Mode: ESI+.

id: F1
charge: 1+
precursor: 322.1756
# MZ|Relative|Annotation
86.095|2|
103.052|1|
120.079|100|C8H10N+
121.083|8|
219.148|72|C13H19N2O+ (loss of C3H5NO3)
220.152|9|
223.107|72|C11H15N2O3+ (loss of C5H9NO)
224.110|8|
247.143|23|
248.145|3|
322.178|6|
Composition C16H24N3O4+; not identified further. Class: Polypeptides. May be an in-source fragment. Confidence 1.00. RT 1.0 min.

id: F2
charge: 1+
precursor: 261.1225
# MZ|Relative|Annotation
84.080|1|
86.096|2|C5H12N+ (loss of C9H5NO3)
91.052|1|
98.058|2|C5H8NO+ (loss of C9H9NO2)
104.051|1|
107.047|21|
108.051|2|
113.069|3|C5H9N2O+ (loss of C9H8O2)
119.047|2|C8H7O+ (loss of C6H10N2O2)
120.079|1|
136.074|28|C8H10NO+ (loss of C6H7NO2)
137.078|3|
147.043|3|C9H7O2+ (loss of C5H10N2O)
153.065|2|C7H9N2O2+ (loss of C7H8O)
154.072|8|C7H10N2O2+•
155.080|11|C7H11N2O2+ (loss of C7H6O)
156.082|1|
157.133|2|
164.070|1|
185.127|1|
188.107|2|
197.128|2|
233.126|7|C13H17N2O2+ (loss of CO)
234.127|1|
244.165|1|
261.122|100|C14H17N2O3+ (precursor)
Composition C14H17N2O3+; not identified further. Class: Carboxylic acids and derivatives. May be an in-source fragment. Confidence 1.00. RT 1.3 min.

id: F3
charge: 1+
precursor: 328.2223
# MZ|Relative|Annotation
84.042|4|
84.079|10|C5H10N+
86.095|20|C5H12N+
98.058|3|
104.052|12|
110.069|5|
116.070|3|
120.079|4|C8H10N+
122.095|3|
129.101|7|C6H13N2O+ (loss of C10H17NO3)
130.085|4|
136.075|5|C8H10NO+ (loss of C8H20N2O3)
139.122|30|C8H15N2+ (loss of C8H15NO4)
147.112|3|
156.074|2|
167.116|12|C9H15N2O+ (loss of C7H15NO3)
169.133|11|
175.090|5|
183.149|5|
195.112|45|C10H15N2O2+ (loss of C6H15NO2)
196.114|3|
197.128|15|
203.083|2|
229.155|100|C14H19N3+•
230.157|12|
244.164|9|C11H22N3O3+ (loss of C5H8O)
284.194|4|
328.224|23|C16H30N3O4+ (precursor)
Ion C16H30N3O4+, likely [M+H]+ of C16H29N3O4; structure open. Confidence 0.97. RT 2.2 min.
Structure candidates for C16H29N3O4 [M+H]+, most likely first: Diprotin B, CC(C)CC(NC(=O)C1CCCN1C(=O)C(N)C(C)C)C(=O)O (0.09); CCC(C)C(NC(=O)C1CCCN1C(=O)C(N)C(C)C)C(=O)O (0.04); none of these (0.87)

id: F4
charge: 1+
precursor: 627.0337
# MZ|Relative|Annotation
86.051|2|
116.011|2|
120.019|6|
127.021|11|
155.002|23|
156.004|1|
183.056|3|
217.023|12|
218.025|2|
229.039|40|
229.997|3|
230.042|5|
240.049|2|
244.004|1|
245.004|6|
252.006|2|
268.030|1|
269.013|1|
286.031|15|
287.034|2|
337.054|2|
344.009|2|
383.036|51|
384.038|10|
385.041|1|
399.003|3|
530.030|4|C16H10F2N7O12+ (loss of CH4FNOS)
627.033|100|C17H14F3N8O13S+ (precursor)
Ion C17H14F3N8O13S+; neutral C17H13F3N8O13S, RDBE 14; structure open. RT 2.7 min.

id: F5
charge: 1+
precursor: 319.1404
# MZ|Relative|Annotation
84.082|2|
118.043|3|
120.078|2|
128.107|1|
132.055|6|C7H6N3+ (loss of C8H13NO4)
135.094|2|
136.050|4|
160.049|16|C8H6N3O+ (loss of C7H13NO3)
161.053|2|
169.053|2|
171.061|1|
178.061|100|C10H10O3+•
179.065|4|
187.064|6|
188.043|3|
200.081|1|
202.088|1|
205.072|25|C11H11NO3+•
206.056|42|C11H10O4+•
207.057|2|
214.108|2|
217.048|1|
228.100|2|
255.119|5|
273.134|98|
274.139|19|
277.122|1|
319.141|34|C15H19N4O4+ (precursor)
Ion C15H19N4O4+, likely [M+H]+ of C15H18N4O4; structure open. Class: Carboxylic acids and derivatives. Confidence 0.99. RT 2.9 min.

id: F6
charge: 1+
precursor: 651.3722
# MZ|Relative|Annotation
86.094|2|
116.069|2|
120.079|3|
130.047|2|
136.074|1|
147.075|13|C5H11N2O3+
169.134|2|
183.150|2|
184.131|3|
195.111|2|
215.138|3|
217.132|1|
226.119|1|
227.107|3|
229.156|6|
230.115|3|
244.129|100|
245.132|14|
309.181|12|C17H21N6+
310.184|2|
326.209|1|
344.174|1|
354.221|4|
360.196|2|
380.252|2|
408.249|5|
409.249|2|
440.250|3|
Ion C31H51N6O9+, likely [M+H]+ of C31H50N6O9; structure open. Confidence 0.91. RT 3.0 min.

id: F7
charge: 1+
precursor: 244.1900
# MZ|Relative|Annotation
98.059|22|C5H8NO+ (loss of C8H18O2)
118.085|100|C5H12NO2+ (loss of C8H14O)
120.081|26|C8H10N+ (loss of C5H16O3)
121.075|6|
131.070|13|C6H11O3+ (loss of C7H15N)
132.088|13|
133.065|9|
135.035|9|
141.062|9|
154.072|19|
157.089|5|
159.061|12|
161.071|12|
172.104|8|
175.069|8|
181.116|13|
201.137|10|
213.046|9|
217.137|9|
226.183|14|
236.110|12|
242.135|15|
242.281|6|
Composition C13H26NO3+; not identified further. Confidence 0.97. RT 3.5 min.

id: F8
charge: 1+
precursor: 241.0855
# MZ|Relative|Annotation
126.982|1|
127.050|2|
150.046|1|
151.055|2|
152.061|21|C12H8+•
153.069|16|C12H9+ (loss of C3H4O3)
154.050|1|
162.022|1|
169.061|2|
171.071|1|
179.063|2|
181.065|3|
209.058|100|C14H9O2+ (loss of CH4O)
210.061|18|
211.062|2|
237.106|1|
Neutral formula C15H12O3 ([M+H]+); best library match Methyl 2-benzoylbenzoate, SMILES COC(=O)c1ccccc1C(=O)c1ccccc1. RT 3.6 min.

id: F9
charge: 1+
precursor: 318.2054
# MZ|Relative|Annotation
81.064|8|
84.079|6|C5H10N+
103.054|3|
107.085|4|C8H11+
116.072|4|
120.031|3|
120.080|98|C8H10N+ (loss of C11H18O3)
131.052|3|
135.112|9|
137.083|3|
142.117|3|
149.059|7|C9H9O2+ (loss of C10H19NO)
153.127|6|C10H17O+ (loss of C9H11NO2)
155.046|4|
157.130|3|
166.086|100|C9H12NO2+ (loss of C10H16O)
167.085|12|C13H11+ (loss of C6H17NO3)
168.090|3|
181.030|3|
185.154|3|
213.033|3|
213.160|4|
228.120|5|
257.053|3|
273.146|3|
274.109|4|
276.206|3|
303.125|4|
Composition C19H28NO3+; not identified further. Class: Carboxylic acids and derivatives. Confidence 1.00. RT 4.1 min.

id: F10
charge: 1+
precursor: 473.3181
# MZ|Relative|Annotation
104.054|5|
169.123|2|
173.037|10|
175.042|2|
202.027|3|
229.082|2|
248.241|2|
249.067|51|
250.070|10|
252.148|2|
277.075|2|
304.146|3|
305.129|62|
306.129|9|
361.191|62|C21H30O3P+ (loss of C8H16)
362.196|19|
363.154|2|
363.203|2|
369.202|3|
393.298|3|
417.036|2|
417.253|100|C25H38O3P+ (loss of C4H8)
418.257|15|
431.280|2|
435.941|2|
470.297|3|
471.325|5|
473.316|39|C29H46O3P+ (precursor)
Ion C29H46O3P+, likely [M+H]+ of C29H45O3P; structure open. Class: Benzene and substituted derivatives. Confidence 0.91. RT 7.6 min.
Structure candidates for C29H45O3P [M+H]+, most likely first: CC(C)(C)c1ccc(OP(C)(=O)Oc2ccc(C(C)(C)C)cc2C(C)(C)C)c(C(C)(C)C)c1 (0.25); bis(2,4-ditert-butylphenyl) methyl phosphite, COP(Oc1ccc(C(C)(C)C)cc1C(C)(C)C)Oc1ccc(C(C)(C)C)cc1C(C)(C)C (0.14); Cc1cc(C(C)(C)C)c(OP(O)Oc2ccc(C(C)(C)C)cc2C(C)(C)C)c(C(C)(C)C)c1 (0.11); none of these (0.50)

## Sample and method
Acquired on: maXis 4G
Sample metadata: run type: blank
Data set: AMG Bloom Attack
